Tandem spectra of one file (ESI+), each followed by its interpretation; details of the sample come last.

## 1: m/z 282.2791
282.2792 100 precursor
240.2685 43 C16H34N+ (C2H2O lost)
69.0706 38 C5H9+
83.0862 35 C6H11+
97.1017 27 C7H13+
60.0452 25 C2H6NO+
57.0708 22 C4H9+
111.1171 17 C8H15+
55.0550 17 C4H7+
71.0862 13 C5H11+
85.1017 10 C6H13+
241.2720 8
91.8880 8
240.2328 4 C15H30NO+ (C3H6 lost)
125.1324 4 C9H17+
225.1349 3
139.1483 3 C10H19+
81.0704 3 C6H9+
98.1050 3
58.0659 3 C3H8N+
239.1480 3
232.1953 2
What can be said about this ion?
The ion is C18H36NO+. (p = 1.00). Observed at 8.2 min.
Structure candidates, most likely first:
N-[(E)-hexadec-2-enyl]acetamide, CCCCCCCCCCCCCC=CCNC(C)=O as [M+H]+ (26%)
N-[(2S,3R)-3-hydroxyhexadecan-2-yl]acetamide, CCCCCCCCCCCCCC(O)C(C)NC(C)=O as [M+H-H2O]+ (8%)
not listed (66%)

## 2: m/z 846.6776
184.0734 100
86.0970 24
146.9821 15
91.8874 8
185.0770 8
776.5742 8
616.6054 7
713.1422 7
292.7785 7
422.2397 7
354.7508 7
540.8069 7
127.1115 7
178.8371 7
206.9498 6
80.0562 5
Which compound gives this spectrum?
No annotation. Observed at 8.2 min.

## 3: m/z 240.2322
240.2322 100 precursor
198.2217 61 C13H28N+ (C2H2O lost)
69.0706 49 C5H9+
97.1017 30 C7H13+
83.0861 29 C6H11+
111.1172 24 C8H15+
60.0452 23 C2H6NO+
55.0551 15 C4H7+
57.0707 12 C4H9+
85.1018 11 C6H13+
125.1327 9 C9H17+
199.2251 8
71.0862 7 C5H11+
181.1951 6 C13H25+ (C2H5NO lost)
100.1125 5 C6H14N+
90.9771 3
181.1587 2 C12H21O+ (C3H9N lost)
98.1049 2
58.0660 2
112.1205 2
86.0970 2
70.0740 2
What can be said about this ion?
The ion is C15H30NO+. (p = 1.00). Observed at 8.2 min.

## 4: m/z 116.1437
100.1125 100 C6H14N+ (CH4 lost)
116.1437 67 precursor
72.0815 41 C4H10N+ (C3H8 lost)
74.0971 30 C4H12N+ (C3H6 lost)
98.0969 26
58.0659 23 C3H8N+ (C4H10 lost)
59.0737 16
98.0718 7
55.0550 6 C4H7+ (C3H11N lost)
59.0612 6
70.0658 5
72.0563 5
100.0763 4
73.0767 4
81.0704 3
99.1002 3
71.0610 3
75.0560 2
56.0503 2
Annotation?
The ion is C7H18N+. (p = 0.98). Observed at 8.2 min.
Structure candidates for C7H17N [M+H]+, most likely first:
Tuaminoheptane, CCCCCC(C)N (6%)
CCCN(CC)CC (4%)
not listed (90%)

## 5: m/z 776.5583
385.2735 100 C18H42O6P+
67.0549 48 C5H7+
93.0704 47 C7H9+
91.0548 43 C7H7+
392.2923 42 C20H43NO4P+
81.0705 41 C6H9+
79.0549 41 C6H7+
386.2771 33
95.0860 32 C7H11+
105.0703 27 C8H9+
107.0859 25 C8H11+
294.3154 25 C20H40N+
119.0858 24 C9H11+
184.0732 24 C5H15NO4P+
131.0857 23 C10H11+
121.1013 17 C9H13+
133.1012 15 C10H13+
69.0706 15 C5H9+
145.1011 15 C11H13+
109.1014 13 C8H13+
117.0701 12 C9H9+
307.2995 12 C21H39O+
What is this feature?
The ion is C45H79NO7P+. (p = 0.99). Observed at 8.2 min.

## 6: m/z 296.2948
296.2948 100 precursor
83.0861 45 C6H11+
69.0706 42 C5H9+
254.2842 38 C17H36N+ (C2H2O lost)
97.1017 32 C7H13+
60.0452 27 C2H6NO+
57.0707 23 C4H9+
71.0862 20 C5H11+
111.1172 18 C8H15+
55.0550 15 C4H7+
85.1018 11 C6H13+
255.2881 7
125.1326 7 C9H17+
95.0859 4 C7H11+
84.0895 4
232.9226 4
139.1482 3 C10H19+
81.0705 3 C6H9+
98.1050 3
70.0739 3
72.0896 2
90.9770 2
What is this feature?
The ion is C19H38NO+. (p = 1.00). Observed at 8.3 min.

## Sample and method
Organism or sample type: Homo sapiens
Acquired on: Q Exactive
Study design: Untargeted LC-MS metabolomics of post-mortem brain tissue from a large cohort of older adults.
Material: brain tissue
Title: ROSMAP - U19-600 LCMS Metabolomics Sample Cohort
Keywords: brain
